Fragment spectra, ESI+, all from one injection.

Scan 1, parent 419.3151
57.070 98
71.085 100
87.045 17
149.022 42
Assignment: Ion formula C26H43O4+; adduct and structure open. Likely class: Benzene and substituted derivatives. Confidence 1.00. Eluted at 712 s.
Annotated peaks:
149.022 = C8H5O3+
71.085 = C5H11+
57.070 = C4H9+
Chance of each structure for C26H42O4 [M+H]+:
26% Diisononyl phthalate, CC(C)CCCCCCOC(=O)c1ccccc1C(=O)OCCCCCCC(C)C
15% Bis(3,5,5-trimethylhexyl) phthalate, CC(CCOC(=O)c1ccccc1C(=O)OCCC(C)CC(C)(C)C)CC(C)(C)C
10% CC(C)CCCCCCCCOC(=O)c1ccccc1C(=O)OCCCCC(C)C
7% CC(C)CCCCCCCOC(=O)c1ccccc1C(=O)OCCCCCC(C)C
42% other

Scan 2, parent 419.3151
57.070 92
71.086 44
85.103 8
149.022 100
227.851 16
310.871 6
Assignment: Diisononyl phthalate, C26H42O4, [M+H]+, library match (level 2). SMILES CC(C)CCCCCCOC(=O)c1ccccc1C(=O)OCCCCCCC(C)C Stereochemistry is not determined. Eluted at 714 s.
Annotated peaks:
149.022 = C8H5O3+
71.086 = C5H11+
57.070 = C4H9+

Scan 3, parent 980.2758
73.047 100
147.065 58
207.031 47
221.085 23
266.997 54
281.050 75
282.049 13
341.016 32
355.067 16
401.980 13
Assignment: No confident match or formula. Eluted at 714 s.

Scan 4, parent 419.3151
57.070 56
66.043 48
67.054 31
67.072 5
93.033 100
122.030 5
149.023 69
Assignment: Ion formula C26H43O4+; adduct and structure open. Likely class: Benzene and substituted derivatives. Confidence 1.00. Eluted at 716 s.
Annotated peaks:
149.023 = C8H5O3+
93.033 = C6H5O+
67.054 = C5H7+
57.070 = C4H9+
Chance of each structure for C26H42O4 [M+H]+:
13% Diisononyl phthalate, CC(C)CCCCCCOC(=O)c1ccccc1C(=O)OCCCCCCC(C)C
4% Octyl decyl phthalate, CCCCCCCCCCOC(=O)c1ccccc1C(=O)OCCCCCCCC
4% bis(3-ethylheptan-2-yl) benzene-1,2-dicarboxylate, CCCCC(CC)C(C)OC(=O)c1ccccc1C(=O)OC(C)C(CC)CCCC
3% CCCCCCC(CCC)COC(=O)c1ccccc1C(=O)OCCC(CC)CC
76% other

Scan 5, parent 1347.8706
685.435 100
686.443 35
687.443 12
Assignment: No annotation. Eluted at 719 s.

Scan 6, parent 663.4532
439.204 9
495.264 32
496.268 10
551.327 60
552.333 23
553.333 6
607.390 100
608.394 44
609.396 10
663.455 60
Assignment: C42H63O4P, seen as [M+H]+. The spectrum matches Tris(2,4-di-tert-butylphenyl)phosphate, CC(C)(C)c1ccc(OP(=O)(Oc2ccc(C(C)(C)C)cc2C(C)(C)C)Oc2ccc(C(C)(C)C)cc2C(C)(C)C)c(C(C)(C)C)c1 (MSI level 2). (Organic acids and derivatives > Organic phosphoric acids and derivatives). Eluted at 719 s.
Annotated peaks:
663.455 = C42H64O4P+ (precursor)
607.390 = C38H56O4P+ (C4H8 lost)
551.327 = C34H48O4P+
495.264 = C30H40O4P+
439.204 = C26H32O4P+

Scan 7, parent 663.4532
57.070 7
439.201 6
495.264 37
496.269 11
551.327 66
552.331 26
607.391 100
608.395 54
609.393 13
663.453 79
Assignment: Putatively Tris(2,4-di-tert-butylphenyl)phosphate (C42H63O4P, [M+H]+): CC(C)(C)c1ccc(OP(=O)(Oc2ccc(C(C)(C)C)cc2C(C)(C)C)Oc2ccc(C(C)(C)C)cc2C(C)(C)C)c(C(C)(C)C)c1. Class: Organic phosphoric acids and derivatives. Eluted at 720 s.
Annotated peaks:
663.453 = C42H64O4P+ (precursor)
608.395 = C38H57O4P+•
607.391 = C38H56O4P+ (C4H8 lost)
551.327 = C34H48O4P+
495.264 = C30H40O4P+
439.201 = C26H32O4P+

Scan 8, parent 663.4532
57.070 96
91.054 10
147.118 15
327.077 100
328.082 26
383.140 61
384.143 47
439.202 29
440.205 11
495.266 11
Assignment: C42H64O4P+; most likely C42H63O4P as [M+H]+. No structure assigned. Likely class: Organic phosphoric acids and derivatives. Confidence 0.94. Eluted at 723 s.
Annotated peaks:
495.266 = C30H40O4P+
439.202 = C26H32O4P+
383.140 = C22H24O4P+
327.077 = C18H16O4P+
91.054 = C7H7+
57.070 = C4H9+
Chance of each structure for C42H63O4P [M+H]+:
46% Tris(2,4-di-tert-butylphenyl)phosphate, CC(C)(C)c1ccc(OP(=O)(Oc2ccc(C(C)(C)C)cc2C(C)(C)C)Oc2ccc(C(C)(C)C)cc2C(C)(C)C)c(C(C)(C)C)c1
5% tris[2-(2,4,4-trimethylpentan-2-yl)phenyl] phosphate, CC(C)(C)CC(C)(C)c1ccccc1OP(=O)(Oc1ccccc1C(C)(C)CC(C)(C)C)Oc1ccccc1C(C)(C)CC(C)(C)C
49% other

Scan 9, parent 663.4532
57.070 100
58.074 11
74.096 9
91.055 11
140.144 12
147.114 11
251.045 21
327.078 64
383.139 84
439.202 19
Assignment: C42H64O4P+; most likely C42H63O4P as [M+H]+. No structure assigned. Likely class: Organic phosphoric acids and derivatives. Confidence 0.94. Eluted at 724 s.
Annotated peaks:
439.202 = C26H32O4P+
383.139 = C22H24O4P+
327.078 = C18H16O4P+
91.055 = C7H7+
57.070 = C4H9+
Chance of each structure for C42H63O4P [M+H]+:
46% Tris(2,4-di-tert-butylphenyl)phosphate, CC(C)(C)c1ccc(OP(=O)(Oc2ccc(C(C)(C)C)cc2C(C)(C)C)Oc2ccc(C(C)(C)C)cc2C(C)(C)C)c(C(C)(C)C)c1
5% tris[2-(2,4,4-trimethylpentan-2-yl)phenyl] phosphate, CC(C)(C)CC(C)(C)c1ccccc1OP(=O)(Oc1ccccc1C(C)(C)CC(C)(C)C)Oc1ccccc1C(C)(C)CC(C)(C)C
49% other

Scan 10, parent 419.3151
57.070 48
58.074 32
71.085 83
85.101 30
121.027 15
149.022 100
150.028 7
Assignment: Level 2: Diisononyl phthalate | C26H42O4 | [M+H]+ | CC(C)CCCCCCOC(=O)c1ccccc1C(=O)OCCCCCCC(C)C The spectrum does not separate it from Maxacalcitol (C=C1C(=CC=C2CCCC3(C)C2CCC3C(C)OCCC(C)(C)O)CC(O)CC1O). Eluted at 730 s.
Annotated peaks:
149.022 = C8H5O3+
85.101 = C6H13+
71.085 = C5H11+
57.070 = C4H9+

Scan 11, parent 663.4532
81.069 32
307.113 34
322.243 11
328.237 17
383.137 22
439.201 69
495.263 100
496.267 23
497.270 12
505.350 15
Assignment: Ion formula C42H64O4P+; adduct and structure open. Confidence 0.94. Eluted at 730 s.
Annotated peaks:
495.263 = C30H40O4P+
439.201 = C26H32O4P+
307.113 = C23H15O+
81.069 = C6H9+
Chance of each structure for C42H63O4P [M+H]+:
17% Tris(2,4-di-tert-butylphenyl)phosphate, CC(C)(C)c1ccc(OP(=O)(Oc2ccc(C(C)(C)C)cc2C(C)(C)C)Oc2ccc(C(C)(C)C)cc2C(C)(C)C)c(C(C)(C)C)c1
83% other

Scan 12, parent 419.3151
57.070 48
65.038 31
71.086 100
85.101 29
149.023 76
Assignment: C26H42O4, seen as [M+H]+. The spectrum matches Diisononyl phthalate, c1(C(=O)OCCCCCCC(C)C)ccccc1C(=O)OCCCCCCC(C)C (MSI level 2). Stereochemistry is not determined. Eluted at 732 s.
Annotated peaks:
149.023 = C8H5O3+
85.101 = C6H13+
71.086 = C5H11+
65.038 = C5H5+
57.070 = C4H9+

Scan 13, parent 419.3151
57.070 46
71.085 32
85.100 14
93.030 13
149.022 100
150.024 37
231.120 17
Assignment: [M+H]+, C26H42O4, CC(C)CCCCCCOC(=O)c1ccccc1C(=O)OCCCCCCC(C)C, Diisononyl phthalate [level 2] Ambiguous: Maxacalcitol (C=C1C(=CC=C2CCCC3(C)C2CCC3C(C)OCCC(C)(C)O)CC(O)CC1O) fits too. Compound class: Benzenoids / Benzene and substituted derivatives. Eluted at 734 s.
Annotated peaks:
85.100 = C6H13+
71.085 = C5H11+
57.070 = C4H9+

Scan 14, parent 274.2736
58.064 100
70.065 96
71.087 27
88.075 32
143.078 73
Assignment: C16H36NO2+; most likely C16H35NO2 as [M+H]+. No structure assigned. Confidence 0.97. Eluted at 737 s.
Annotated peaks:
70.065 = C4H8N+
58.064 = C3H8N+
Chance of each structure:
30% Lauryldiethanolamine, CCCCCCCCCCCCN(CCO)CCO as [M+H]+
8% Palmitic acid, CCCCCCCCCCCCCCCC(=O)O as [M+NH4]+
62% other

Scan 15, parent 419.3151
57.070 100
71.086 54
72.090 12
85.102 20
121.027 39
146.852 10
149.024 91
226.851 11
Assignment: Level 2: Diisononyl phthalate | C26H42O4 | [M+H]+ | CC(C)CCCCCCOC(=O)c1ccccc1C(=O)OCCCCCCC(C)C A positional isomer or stereoisomer could give the same spectrum. (Benzene and substituted derivatives). Eluted at 738 s.
Annotated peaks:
149.024 = C8H5O3+
71.086 = C5H11+
57.070 = C4H9+

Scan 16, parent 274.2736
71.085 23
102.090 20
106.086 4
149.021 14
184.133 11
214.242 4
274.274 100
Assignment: Ion formula C16H36NO2+; adduct and structure open. Confidence 0.96. Eluted at 740 s.
Annotated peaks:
274.274 = C16H36NO2+ (precursor)
106.086 = C4H12NO2+
102.090 = C5H12NO+
71.085 = C5H11+
Chance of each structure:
27% Methyl pentadecanoate, CCCCCCCCCCCCCCC(=O)OC as [M+NH4]+
10% Lauryldiethanolamine, CCCCCCCCCCCCN(CCO)CCO as [M+H]+
4% 2,5-dimethyltetradecanoic acid, CCCCCCCCCC(C)CCC(C)C(=O)O as [M+NH4]+
59% other

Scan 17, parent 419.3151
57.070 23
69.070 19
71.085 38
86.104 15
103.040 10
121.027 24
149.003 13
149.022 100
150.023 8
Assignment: C26H43O4+; most likely C26H42O4 as [M+H]+. No structure assigned. Likely class: Benzene and substituted derivatives. Confidence 0.97. Eluted at 743 s.
Annotated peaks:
149.022 = C8H5O3+
71.085 = C5H11+
69.070 = C5H9+
57.070 = C4H9+
Chance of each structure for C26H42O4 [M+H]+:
30% Diisononyl phthalate, CC(C)CCCCCCOC(=O)c1ccccc1C(=O)OCCCCCCC(C)C
7% Bis(3,5,5-trimethylhexyl) phthalate, CC(CCOC(=O)c1ccccc1C(=O)OCCC(C)CC(C)(C)C)CC(C)(C)C
5% Octyl decyl phthalate, CCCCCCCCCCOC(=O)c1ccccc1C(=O)OCCCCCCCC
4% Dinonyl phthalate, CCCCCCCCCOC(=O)c1ccccc1C(=O)OCCCCCCCCC
4% CC(C)CCCCCCCOC(=O)c1ccccc1C(=O)OCCCCCC(C)C
50% other

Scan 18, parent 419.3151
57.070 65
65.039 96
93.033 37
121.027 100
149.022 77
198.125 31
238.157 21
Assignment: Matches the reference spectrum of Diisononyl phthalate. Formula C26H42O4, ion [M+H]+, structure CC(C)CCCCCCOC(=O)c1ccccc1C(=O)OCCCCCCC(C)C. Isomers are not excluded. (Benzene and substituted derivatives). Eluted at 745 s.
Annotated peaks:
93.033 = C6H5O+
65.039 = C5H5+
57.070 = C4H9+

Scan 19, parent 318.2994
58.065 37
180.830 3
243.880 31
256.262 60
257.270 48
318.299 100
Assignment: Ion formula C18H40NO3+; adduct and structure open. Confidence 0.90. Eluted at 746 s.
Annotated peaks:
318.299 = C18H40NO3+ (precursor)
256.262 = C16H34NO+ (C2H6O2 lost)
58.065 = C3H8N+

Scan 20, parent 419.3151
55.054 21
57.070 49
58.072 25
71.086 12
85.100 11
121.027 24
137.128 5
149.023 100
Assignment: C26H42O4, [M+H]+: Diisononyl phthalate or an isomer (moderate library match). CC(C)CCCCCCOC(=O)c1ccccc1C(=O)OCCCCCCC(C)C. Belongs to Benzenoids / Benzene and substituted derivatives. Eluted at 747 s.
Annotated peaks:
149.023 = C8H5O3+
71.086 = C5H11+
57.070 = C4H9+

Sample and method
Species: Tunicata
Acquired on: 6545 Q-TOF LC/MS
Preparation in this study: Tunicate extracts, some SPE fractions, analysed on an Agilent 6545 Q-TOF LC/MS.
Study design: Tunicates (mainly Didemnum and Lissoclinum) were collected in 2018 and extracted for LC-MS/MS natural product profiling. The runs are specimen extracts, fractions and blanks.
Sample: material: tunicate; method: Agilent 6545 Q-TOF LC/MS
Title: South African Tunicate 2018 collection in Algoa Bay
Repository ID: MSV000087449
